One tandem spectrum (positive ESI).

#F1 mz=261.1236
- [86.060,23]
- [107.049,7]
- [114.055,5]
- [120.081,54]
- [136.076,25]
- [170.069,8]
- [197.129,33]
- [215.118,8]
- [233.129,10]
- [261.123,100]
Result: Ion formula probably C14H17N2O3+. Elutes at 1.4 min.
Assigned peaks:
  261.123 C14H17N2O3+ precursor
  233.129 C13H17N2O2+
  215.118 C13H15N2O+
  170.069 C7H10N2O3+•
  136.076 C8H10NO+
  120.081 C8H10N+
  114.055 C5H8NO2+
  107.049 C7H7O+
  86.060 C4H8NO+

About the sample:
Source: Homo sapiens
Acquired on: Q Exactive
Preparation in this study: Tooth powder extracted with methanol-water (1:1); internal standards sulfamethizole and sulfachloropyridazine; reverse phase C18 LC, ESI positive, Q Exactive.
Sample metadata: method: C18 reverse phase, ESI positive, Q Exactive; extract: methanol-water (1:1); material: tooth powder; clinical group: no disease reported
Data set: phase2 1000 teeth
